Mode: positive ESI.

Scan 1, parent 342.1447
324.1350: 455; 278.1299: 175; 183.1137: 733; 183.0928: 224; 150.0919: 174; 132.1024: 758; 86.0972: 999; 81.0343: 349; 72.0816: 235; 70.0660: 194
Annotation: Tentative composition C18H20N3O4+. tR 511 s.
Fragment ions: 324.1350 C18H18N3O3+ (loss of H2O) | 278.1299 C17H16N3O+ (loss of CH2O2 + H2O) | 183.1137 C9H15N2O2+ (loss of C9H5NO2) | 183.0928 C12H11N2+ (loss of C6H9NO4) | 150.0919 C9H12NO+ (loss of C9H8N2O3) | 132.1024 C6H14NO2+ | 86.0972 C5H12N+ | 81.0343 C5H5O+ | 72.0816 C4H10N+ | 70.0660 C4H8N+

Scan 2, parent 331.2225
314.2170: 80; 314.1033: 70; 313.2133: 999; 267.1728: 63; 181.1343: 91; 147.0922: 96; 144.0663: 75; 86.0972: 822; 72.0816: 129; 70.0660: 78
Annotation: C16H31N2O5+; most likely C16H30N2O5 as [M+H]+. No structure assigned. tR 511 s.
Fragment ions: 313.2133 C16H29N2O4+ (loss of H2O) | 181.1343 C10H17N2O+ (loss of C6H14O4) | 147.0922 C9H11N2+ (loss of C7H20O5) | 144.0663 C6H10NO3+ (loss of C10H21NO2) | 86.0972 C5H12N+ | 72.0816 C4H10N+ | 70.0660 C4H8N+

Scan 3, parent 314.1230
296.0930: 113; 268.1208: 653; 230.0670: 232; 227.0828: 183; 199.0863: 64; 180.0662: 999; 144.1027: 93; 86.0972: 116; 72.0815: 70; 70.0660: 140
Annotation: C14H20NO7+; most likely C14H19NO7 as [M+H]+. No structure assigned. tR 511 s.
Fragment ions: 230.0670 C9H12NO6+ (loss of C5H8O) | 180.0662 C9H10NO3+ (loss of C5H10O4) | 144.1027 C7H14NO2+ (loss of C7H6O5) | 86.0972 C5H12N+ | 72.0815 C4H10N+ | 70.0660 C4H8N+

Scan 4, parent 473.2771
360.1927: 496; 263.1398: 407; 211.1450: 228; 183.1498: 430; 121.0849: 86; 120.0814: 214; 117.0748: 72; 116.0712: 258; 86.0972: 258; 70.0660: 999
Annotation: C25H37N4O5+; most likely C25H36N4O5 as [M+H]+. No structure assigned. tR 511 s.
Fragment ions: 360.1927 C19H26N3O4+ (loss of C6H11NO) | 263.1398 C14H19N2O3+ | 211.1450 C11H19N2O2+ | 183.1498 C10H19N2O+ | 120.0814 C8H10N+ | 116.0712 C5H10NO2+ | 86.0972 C5H12N+ | 70.0660 C4H8N+
Possible structures for C25H36N4O5 [M+H]+ (probability): CCC(C)C(N)C(=O)N1CCCC1C(=O)N1CCCC1C(=O)NC(Cc1ccccc1)C(=O)O (in silico): 0.12 | CC(C)CC(N)C(=O)N1CCCC1C(=O)N1CCCC1C(=O)NC(Cc1ccccc1)C(=O)O (in silico): 0.06 | not listed: 0.82

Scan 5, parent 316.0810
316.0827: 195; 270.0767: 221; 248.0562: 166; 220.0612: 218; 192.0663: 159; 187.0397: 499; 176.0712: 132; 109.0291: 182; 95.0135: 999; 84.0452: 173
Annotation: Ion formula C16H14NO6+; adduct and structure open. tR 512 s.
Fragment ions: 316.0827 C16H14NO6+ (precursor) | 270.0767 C15H12NO4+ (loss of CH2O2) | 248.0562 C12H10NO5+ (loss of C4H4O) | 220.0612 C11H10NO4+ (loss of C5H4O2) | 192.0663 C10H10NO3+ (loss of C6H4O3) | 187.0397 C11H7O3+ (loss of C5H7NO3) | 176.0712 C10H10NO2+ (loss of C6H4O4) | 109.0291 C6H5O2+ | 95.0135 C5H3O2+ | 84.0452 C4H6NO+

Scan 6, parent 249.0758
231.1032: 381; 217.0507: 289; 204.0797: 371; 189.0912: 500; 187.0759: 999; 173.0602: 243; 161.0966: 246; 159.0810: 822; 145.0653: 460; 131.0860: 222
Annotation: Ion formula C13H13O5+; adduct and structure open. tR 512 s.
Fragment ions: 217.0507 C12H9O4+ (loss of CH4O) | 204.0797 C12H12O3+• | 187.0759 C12H11O2+ (loss of CH2O3) | 173.0602 C11H9O2+ (loss of C2H4O3) | 161.0966 C11H13O+ (loss of C2O4) | 159.0810 C11H11O+ (loss of C2H2O4) | 145.0653 C10H9O+ (loss of C3H4O4) | 131.0860 C10H11+ (loss of C3H2O5)

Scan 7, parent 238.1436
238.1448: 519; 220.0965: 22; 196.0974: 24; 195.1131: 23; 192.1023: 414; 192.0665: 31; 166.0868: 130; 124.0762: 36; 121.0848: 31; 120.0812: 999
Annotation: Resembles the [M+H]+ spectrum of 2-(N-Ethyl-m-toluidino)ethanol (CCN(CCO)c1cccc(C)c1, m/z 180.1383); the precursor differs by +C2H2O2. So [M+H]+ of C13H19NO3. The formula is firmer than the structure. tR 512 s.
Fragment ions: 238.1448 C13H20NO3+ (precursor) | 192.1023 C11H14NO2+ (loss of C2H6O) | 166.0868 C9H12NO2+ (loss of C4H8O) | 120.0812 C8H10N+ (loss of C5H10O3)

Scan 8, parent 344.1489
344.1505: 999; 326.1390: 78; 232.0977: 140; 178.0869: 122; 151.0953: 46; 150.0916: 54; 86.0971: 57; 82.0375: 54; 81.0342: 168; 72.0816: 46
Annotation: Ion formula C19H22NO5+; adduct and structure open. tR 514 s.
Fragment ions: 344.1505 C19H22NO5+ (precursor) | 232.0977 C13H14NO3+ (loss of C6H8O2) | 178.0869 C10H12NO2+ (loss of C9H10O3) | 150.0916 C9H12NO+ (loss of C10H10O4) | 86.0971 C5H12N+ | 81.0342 C5H5O+ | 72.0816 C4H10N+

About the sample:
Source given for the study: cereal vinegar sediment (food)
Acquired on: Q Exactive HF-X
Study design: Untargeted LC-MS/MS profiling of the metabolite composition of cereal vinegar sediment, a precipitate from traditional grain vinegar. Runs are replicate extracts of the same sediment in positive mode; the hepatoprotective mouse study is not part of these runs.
Material: cereal vinegar sediment
Extract: 80% methanol
Method: positive mode, HSS T3, Q Exactive HF-X
Study: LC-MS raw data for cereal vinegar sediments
